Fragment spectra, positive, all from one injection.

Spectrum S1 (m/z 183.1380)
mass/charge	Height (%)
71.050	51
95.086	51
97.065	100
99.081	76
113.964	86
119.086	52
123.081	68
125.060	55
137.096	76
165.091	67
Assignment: Ion formula C11H19O2+; adduct and structure open. tR 104 s.
Assigned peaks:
71.050 = C4H7O+
95.086 = C7H11+ (loss of C4H8O2)
97.065 = C6H9O+ (loss of C5H10O)
99.081 = C6H11O+ (loss of C5H8O)
119.086 = C9H11+ (loss of C2H8O2)
125.060 = C7H9O2+ (loss of C4H10)
137.096 = C9H13O+ (loss of C2H6O)

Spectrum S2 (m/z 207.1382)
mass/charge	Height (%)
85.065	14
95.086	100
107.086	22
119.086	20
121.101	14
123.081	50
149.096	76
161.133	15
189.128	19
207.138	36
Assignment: Ion formula C13H19O2+; adduct and structure open. tR 104 s.
Assigned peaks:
85.065 = C5H9O+
95.086 = C7H11+
107.086 = C8H11+
119.086 = C9H11+ (loss of C4H8O2)
121.101 = C9H13+ (loss of C4H6O2)
149.096 = C10H13O+ (loss of C3H6O)
161.133 = C12H17+ (loss of CH2O2)
189.128 = C13H17O+ (loss of H2O)
207.138 = precursor

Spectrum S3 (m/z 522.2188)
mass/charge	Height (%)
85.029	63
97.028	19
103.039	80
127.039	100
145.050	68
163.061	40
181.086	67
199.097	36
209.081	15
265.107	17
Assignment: Ion C22H36NO13+, likely [M+NH4]+ of C22H32O13; structure open. tR 105 s.
Assigned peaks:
85.029 = C4H5O2+
97.028 = C5H5O2+
103.039 = C4H7O3+
127.039 = C6H7O3+
145.050 = C6H9O4+
163.061 = C6H11O5+
181.086 = C10H13O3+
199.097 = C10H15O4+
209.081 = C11H13O4+
265.107 = C14H17O5+

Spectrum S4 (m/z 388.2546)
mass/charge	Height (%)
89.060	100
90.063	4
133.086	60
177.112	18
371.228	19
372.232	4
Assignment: [M+NH4]+ of C16H34O9: Octaethylene glycol, OCCOCCOCCOCCOCCOCCOCCOCCO. Likely class: Organooxygen compounds. tR 106 s.
Assigned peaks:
89.060 = C4H9O2+
133.086 = C6H13O3+
177.112 = C8H17O4+
371.228 = C16H35O9+ (loss of NH3)
Possible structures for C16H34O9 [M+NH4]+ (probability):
Octaethylene glycol, OCCOCCOCCOCCOCCOCCOCCOCCO, p=0.90
none of these, p=0.10

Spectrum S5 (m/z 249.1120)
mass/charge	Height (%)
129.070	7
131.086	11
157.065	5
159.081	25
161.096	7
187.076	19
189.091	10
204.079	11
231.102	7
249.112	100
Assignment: Ion formula C14H17O4+; adduct and structure open. tR 107 s.
Assigned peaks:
129.070 = C10H9+
131.086 = C10H11+
157.065 = C11H9O+ (loss of C3H8O3)
159.081 = C11H11O+ (loss of C3H6O3)
161.096 = C11H13O+ (loss of C3H4O3)
187.076 = C12H11O2+ (loss of C2H6O2)
189.091 = C12H13O2+ (loss of C2H4O2)
204.079 = C12H12O3+•
231.102 = C14H15O3+ (loss of H2O)
249.112 = precursor

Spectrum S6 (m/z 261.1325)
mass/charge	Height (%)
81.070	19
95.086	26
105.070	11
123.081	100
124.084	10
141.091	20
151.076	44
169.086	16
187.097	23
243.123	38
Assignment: Best ion formula, uncertain: C12H21O6+. Another ion of the same compound would help confirm this. tR 107 s.
Assigned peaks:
81.070 = C6H9+
95.086 = C7H11+
105.070 = C8H9+
141.091 = C8H13O2+
151.076 = C9H11O2+
169.086 = C9H13O3+ (loss of C3H8O3)
187.097 = C9H15O4+ (loss of C3H6O2)
243.123 = C12H19O5+ (loss of H2O)

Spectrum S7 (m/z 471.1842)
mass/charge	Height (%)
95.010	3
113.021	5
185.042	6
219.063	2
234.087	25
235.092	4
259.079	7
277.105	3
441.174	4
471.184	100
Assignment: Ion C20H32NaO11+, likely [M+Na]+ of C20H32O11; structure open. tR 107 s.
Assigned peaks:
95.010 = C3H4NaO2+
113.021 = C3H6NaO3+
185.042 = C6H10NaO5+
219.063 = C10H12NaO4+
234.087 = C11H15NaO4+•
259.079 = C9H16NaO7+
277.105 = C13H18NaO5+
441.174 = C19H30NaO10+ (loss of CH2O)
471.184 = precursor
Possible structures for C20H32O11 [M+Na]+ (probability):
COc1cc(CCCO)cc(OC)c1OC(CO)COC1OC(CO)C(O)C(O)C1O (in silico), p=0.19
COc1cc(OC(CO)COC2OC(CO)C(O)C(O)C2O)c(OC)cc1CCCO, p=0.13
none of these, p=0.68

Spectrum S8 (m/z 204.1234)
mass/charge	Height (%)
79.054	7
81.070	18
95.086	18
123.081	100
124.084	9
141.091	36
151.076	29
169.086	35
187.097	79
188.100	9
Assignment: Ion formula C9H18NO4+; adduct and structure open. tR 107 s.
Assigned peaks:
79.054 = C6H7+
81.070 = C6H9+
95.086 = C7H11+
141.091 = C8H13O2+ (loss of CH5NO2)
151.076 = C9H11O2+ (loss of 2 H2O + NH3)
169.086 = C9H13O3+ (loss of H2O + NH3)
187.097 = C9H15O4+ (loss of NH3)

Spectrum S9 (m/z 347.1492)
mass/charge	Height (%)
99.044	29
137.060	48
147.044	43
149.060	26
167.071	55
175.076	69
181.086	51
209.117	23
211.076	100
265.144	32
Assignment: Ion C19H23O6+, likely [M+H]+ of C19H22O6; structure open. tR 109 s.
Assigned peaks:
99.044 = C5H7O2+
137.060 = C8H9O2+
147.044 = C9H7O2+
149.060 = C9H9O2+
167.071 = C9H11O3+
175.076 = C11H11O2+
181.086 = C10H13O3+
209.117 = C12H17O3+
211.076 = C14H11O2+
265.144 = C15H21O4+ (loss of C4H2O2)

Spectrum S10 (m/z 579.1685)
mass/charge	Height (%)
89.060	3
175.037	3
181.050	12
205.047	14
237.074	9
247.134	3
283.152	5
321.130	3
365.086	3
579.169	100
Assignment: Ion C25H32NaO14+, likely [M+Na]+ of C25H32O14; structure open. Likely class: Tannins. tR 109 s.
Assigned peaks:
89.060 = C4H9O2+
175.037 = C8H8NaO3+
181.050 = C9H9O4+
205.047 = C9H10NaO4+
237.074 = C10H14NaO5+
247.134 = C15H19O3+
283.152 = C13H24NaO5+
321.130 = C15H22NaO6+
579.169 = precursor
Possible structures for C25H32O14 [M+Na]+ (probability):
COc1cc(C(O)C(O)CO)ccc1OC1OC(COC(=O)c2cc(OC)c(O)c(OC)c2)C(O)C(O)C1O (in silico), p=0.16
none of these, p=0.84

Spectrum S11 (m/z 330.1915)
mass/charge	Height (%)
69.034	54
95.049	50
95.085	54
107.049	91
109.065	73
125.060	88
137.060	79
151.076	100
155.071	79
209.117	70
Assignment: Ion C16H28NO6+, likely [M+NH4]+ of C16H24O6; structure open. tR 110 s.
Assigned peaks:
69.034 = C4H5O+
95.049 = C6H7O+
95.085 = C7H11+
107.049 = C7H7O+
109.065 = C7H9O+
125.060 = C7H9O2+
137.060 = C8H9O2+
151.076 = C9H11O2+
155.071 = C8H11O3+
209.117 = C12H17O3+

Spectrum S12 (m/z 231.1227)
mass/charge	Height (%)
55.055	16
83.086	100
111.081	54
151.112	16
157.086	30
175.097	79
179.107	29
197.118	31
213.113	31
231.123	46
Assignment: Ion C11H19O5+, likely [M+H]+ of C11H18O5; structure open. tR 110 s.
Assigned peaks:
55.055 = C4H7+
83.086 = C6H11+
111.081 = C7H11O+
151.112 = C10H15O+ (loss of CH4O4)
157.086 = C8H13O3+ (loss of C3H6O2)
175.097 = C8H15O4+ (loss of C3H4O)
213.113 = C11H17O4+ (loss of H2O)
231.123 = precursor
Possible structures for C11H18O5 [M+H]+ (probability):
8-(oxiran-2-ylmethoxy)-8-oxooctanoic acid, O=C(O)CCCCCCC(=O)OCC1CO1, p=0.12
none of these, p=0.88

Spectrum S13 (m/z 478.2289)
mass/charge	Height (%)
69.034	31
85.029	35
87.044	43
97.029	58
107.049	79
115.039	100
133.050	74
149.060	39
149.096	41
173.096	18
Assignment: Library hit: C(C)(CCc1ccc(O)cc1)OC1OC(COC2OCC(O)(CO)C2O)C(O)C(O)C1O; C21H32O11; [M+NH4]+. Isomers are not excluded. tR 112 s.
Assigned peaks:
69.034 = C4H5O+
85.029 = C4H5O2+
87.044 = C4H7O2+
97.029 = C5H5O2+
107.049 = C7H7O+
115.039 = C5H7O3+
133.050 = C5H9O4+
149.060 = C9H9O2+
149.096 = C10H13O+
173.096 = C12H13O+

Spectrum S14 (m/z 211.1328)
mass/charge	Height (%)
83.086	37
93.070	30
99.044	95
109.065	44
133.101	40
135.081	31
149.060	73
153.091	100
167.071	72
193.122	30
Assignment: Ion formula C12H19O3+; adduct and structure open. tR 112 s.
Assigned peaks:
83.086 = C6H11+
93.070 = C7H9+
99.044 = C5H7O2+
109.065 = C7H9O+
133.101 = C10H13+ (loss of C2H6O3)
135.081 = C9H11O+ (loss of C3H8O2)
149.060 = C9H9O2+ (loss of C3H10O)
153.091 = C9H13O2+ (loss of C3H6O)
167.071 = C9H11O3+ (loss of C3H8)
193.122 = C12H17O2+ (loss of H2O)

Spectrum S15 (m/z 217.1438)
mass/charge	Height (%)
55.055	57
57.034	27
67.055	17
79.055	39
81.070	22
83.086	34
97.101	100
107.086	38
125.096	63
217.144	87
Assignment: Ion formula C11H21O4+; adduct and structure open. tR 113 s.
Assigned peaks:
55.055 = C4H7+
57.034 = C3H5O+
67.055 = C5H7+
79.055 = C6H7+
81.070 = C6H9+
83.086 = C6H11+
97.101 = C7H13+
107.086 = C8H11+
125.096 = C8H13O+ (loss of C3H8O3)
217.144 = precursor

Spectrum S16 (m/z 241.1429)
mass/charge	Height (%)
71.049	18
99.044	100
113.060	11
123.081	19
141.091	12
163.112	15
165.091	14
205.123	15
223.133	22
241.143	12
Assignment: Ion formula C13H21O4+; adduct and structure open. tR 116 s.
Assigned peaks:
71.049 = C4H7O+
99.044 = C5H7O2+
113.060 = C6H9O2+
141.091 = C8H13O2+
163.112 = C11H15O+ (loss of C2H6O3)
165.091 = C10H13O2+ (loss of C3H8O2)
205.123 = C13H17O2+ (loss of 2 H2O)
223.133 = C13H19O3+ (loss of H2O)
241.143 = precursor

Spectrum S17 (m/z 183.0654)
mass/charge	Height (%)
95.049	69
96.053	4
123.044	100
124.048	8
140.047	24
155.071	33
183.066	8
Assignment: Ion C9H11O4+, likely [M+H]+ of C9H10O4; structure open. tR 118 s.
Assigned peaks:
95.049 = C6H7O+ (loss of C3H4O3)
123.044 = C7H7O2+ (loss of C2H4O2)
140.047 = C7H8O3+•
155.071 = C8H11O3+ (loss of CO)
183.066 = precursor
Possible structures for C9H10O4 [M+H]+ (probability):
Syringaldehyde, COc1cc(C=O)cc(OC)c1O, p=0.29
5-hydroxy-2,4-dimethoxybenzaldehyde, COc1cc(OC)c(C=O)cc1O, p=0.03
4-hydroxy-2,5-dimethoxybenzaldehyde, COc1cc(C=O)c(OC)cc1O, p=0.03
none of these, p=0.65

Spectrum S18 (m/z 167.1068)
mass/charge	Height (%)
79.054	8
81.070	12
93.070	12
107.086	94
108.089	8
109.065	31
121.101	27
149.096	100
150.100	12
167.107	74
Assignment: Ion formula C10H15O2+; adduct and structure open. tR 119 s.
Assigned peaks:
79.054 = C6H7+ (loss of C4H8O2)
81.070 = C6H9+ (loss of C4H6O2)
93.070 = C7H9+ (loss of C3H6O2)
107.086 = C8H11+ (loss of C2H4O2)
109.065 = C7H9O+ (loss of C3H6O)
121.101 = C9H13+ (loss of CH2O2)
149.096 = C10H13O+ (loss of H2O)
167.107 = precursor

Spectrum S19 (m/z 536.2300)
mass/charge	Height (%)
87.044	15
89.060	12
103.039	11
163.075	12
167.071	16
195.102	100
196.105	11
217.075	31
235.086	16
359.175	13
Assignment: Ion formula C23H38NO13+; adduct and structure open. tR 119 s.
Assigned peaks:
87.044 = C4H7O2+
89.060 = C4H9O2+
103.039 = C4H7O3+
163.075 = C10H11O2+
167.071 = C9H11O3+
195.102 = C11H15O3+
217.075 = C12H11NO3+•
235.086 = C12H13NO4+•
359.175 = C20H25NO5+•

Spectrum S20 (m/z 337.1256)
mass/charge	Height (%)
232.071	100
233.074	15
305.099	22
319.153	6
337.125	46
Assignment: Ion C15H22NaO7+, likely [M+Na]+ of C15H22O7; structure open. tR 120 s.
Assigned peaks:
232.071 = C11H13NaO4+•
305.099 = C14H18NaO6+ (loss of CH4O)
337.125 = precursor
Possible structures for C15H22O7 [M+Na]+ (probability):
COc1cc(C=CCO)cc(OC)c1OC(CO)C(O)CO (in silico), p=0.22
none of these, p=0.78

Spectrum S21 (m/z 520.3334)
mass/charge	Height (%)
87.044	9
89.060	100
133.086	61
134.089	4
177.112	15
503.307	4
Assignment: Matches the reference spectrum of undecaethylene glycol. Formula C22H46O12, ion [M+NH4]+, structure OCCOCCOCCOCCOCCOCCOCCOCCOCCOCCOCCO. tR 120 s.
Assigned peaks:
87.044 = C4H7O2+
89.060 = C4H9O2+
133.086 = C6H13O3+
177.112 = C8H17O4+
503.307 = C22H47O12+ (loss of NH3)

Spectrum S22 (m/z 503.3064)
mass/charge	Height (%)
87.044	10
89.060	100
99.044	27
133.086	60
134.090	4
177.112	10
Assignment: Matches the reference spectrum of undecaethylene glycol. Formula C22H46O12, ion [M+H]+, structure OCCOCCOCCOCCOCCOCCOCCOCCOCCOCCOCCO. Belongs to Organic oxygen compounds / Organooxygen compounds. tR 120 s.
Assigned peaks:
87.044 = C4H7O2+
89.060 = C4H9O2+
133.086 = C6H13O3+
177.112 = C8H17O4+

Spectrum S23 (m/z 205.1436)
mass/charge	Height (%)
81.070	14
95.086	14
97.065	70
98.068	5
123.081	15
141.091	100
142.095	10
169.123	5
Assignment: Ion C10H21O4+, likely [M+H]+ of C10H20O4; structure open. tR 121 s.
Assigned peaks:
81.070 = C6H9+
95.086 = C7H11+
97.065 = C6H9O+
141.091 = C8H13O2+ (loss of C2H8O2)
169.123 = C10H17O2+ (loss of 2 H2O)

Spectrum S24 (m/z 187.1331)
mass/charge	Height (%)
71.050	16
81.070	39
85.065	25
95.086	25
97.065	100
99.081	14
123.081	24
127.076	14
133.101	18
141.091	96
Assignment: Ion C10H19O3+, likely [M+H]+ of C10H18O3; structure open. tR 121 s.
Assigned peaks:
71.050 = C4H7O+
81.070 = C6H9+
85.065 = C5H9O+
95.086 = C7H11+ (loss of C3H8O3)
97.065 = C6H9O+ (loss of C4H10O2)
99.081 = C6H11O+ (loss of C4H8O2)
127.076 = C7H11O2+ (loss of C3H8O)
133.101 = C10H13+ (loss of 3 H2O)
141.091 = C8H13O2+ (loss of C2H6O)
Possible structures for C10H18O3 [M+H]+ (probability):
ethyl 3-(oxan-3-yl)propanoate, CCOC(=O)CCC1CCCOC1, p=0.09
ethyl 2-(2-methyloxan-4-yl)acetate, CCOC(=O)CC1CCOC(C)C1, p=0.04
none of these, p=0.87

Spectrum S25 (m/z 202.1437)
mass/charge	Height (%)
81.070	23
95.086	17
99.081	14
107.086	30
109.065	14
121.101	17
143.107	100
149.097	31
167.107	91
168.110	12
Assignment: Ion C10H20NO3+, likely [M+NH4]+ of C10H16O3; structure open. tR 122 s.
Assigned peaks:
81.070 = C6H9+
95.086 = C7H11+
99.081 = C6H11O+
107.086 = C8H11+ (loss of C2H9NO3)
109.065 = C7H9O+ (loss of C3H11NO2)
121.101 = C9H13+ (loss of CH7NO3)
143.107 = C8H15O2+ (loss of C2H5NO)
149.097 = C10H13O+ (loss of 2 H2O + NH3)
167.107 = C10H15O2+ (loss of H2O + NH3)

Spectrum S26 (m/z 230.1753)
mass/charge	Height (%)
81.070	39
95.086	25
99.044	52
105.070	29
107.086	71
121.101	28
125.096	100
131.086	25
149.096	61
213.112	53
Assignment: Ion formula C12H24NO3+; adduct and structure open. tR 122 s.
Assigned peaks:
81.070 = C6H9+
95.086 = C7H11+
99.044 = C5H7O2+
105.070 = C8H9+
107.086 = C8H11+
121.101 = C9H13+
125.096 = C8H13O+
131.086 = C10H11+ (loss of C2H13NO3)
149.096 = C10H13O+ (loss of C2H11NO2)

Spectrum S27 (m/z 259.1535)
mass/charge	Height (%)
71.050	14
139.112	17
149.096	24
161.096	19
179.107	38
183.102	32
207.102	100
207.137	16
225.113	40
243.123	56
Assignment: Ion formula C13H23O5+; adduct and structure open. Another ion of the same compound would help confirm this. tR 123 s.
Assigned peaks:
71.050 = C4H7O+
139.112 = C9H15O+
149.096 = C10H13O+
161.096 = C11H13O+ (loss of C2H10O4)
179.107 = C11H15O2+ (loss of C2H8O3)
183.102 = C10H15O3+ (loss of C3H8O2)
207.102 = C12H15O3+ (loss of CH8O2)
225.113 = C12H17O4+ (loss of CH6O)
243.123 = C12H19O5+ (loss of CH4)

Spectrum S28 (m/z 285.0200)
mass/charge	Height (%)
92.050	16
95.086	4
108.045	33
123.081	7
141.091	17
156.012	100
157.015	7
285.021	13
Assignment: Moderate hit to Sulfachloropyridazine, Nc1ccc(S(=O)(=O)Nc2ccc(Cl)nn2)cc1; C10H9ClN4O2S as [M+H]+. The formula is firmer than the structure. Alternative with the same formula: Sulfaclozine (Nc1ccc(S(=O)(=O)Nc2cncc(Cl)n2)cc1). tR 123 s.
Assigned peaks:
92.050 = C6H6N+
108.045 = C6H6NO+
156.012 = C6H6NO2S+
285.021 = precursor

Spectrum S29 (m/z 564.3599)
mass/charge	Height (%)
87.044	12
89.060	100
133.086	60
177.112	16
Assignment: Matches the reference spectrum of dodecaethylene glycol. Formula C24H50O13, ion [M+NH4]+, structure C(COCCOCCOCCOCCOCCOCCOCCOCCOCCOCCO)OCCO. Regioisomers cannot be ruled out by MS2. tR 123 s.
Assigned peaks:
87.044 = C4H7O2+
89.060 = C4H9O2+
133.086 = C6H13O3+
177.112 = C8H17O4+

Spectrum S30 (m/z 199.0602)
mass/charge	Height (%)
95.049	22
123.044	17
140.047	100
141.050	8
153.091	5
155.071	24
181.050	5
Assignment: Putatively Syringic acid (C9H10O5, [M+H]+): COc1cc(C(=O)O)cc(OC)c1O. tR 125 s.
Assigned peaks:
95.049 = C6H7O+
123.044 = C7H7O2+ (loss of C2H4O3)
140.047 = C7H8O3+•
155.071 = C8H11O3+ (loss of CO2)
181.050 = C9H9O4+ (loss of H2O)

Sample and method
Organism or sample type: Homo sapiens
MS platform: Q Exactive
Method: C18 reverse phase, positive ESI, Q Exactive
Material: arm skin swab
Time: day 4
Extract: ethanol-water (9:1)
Repository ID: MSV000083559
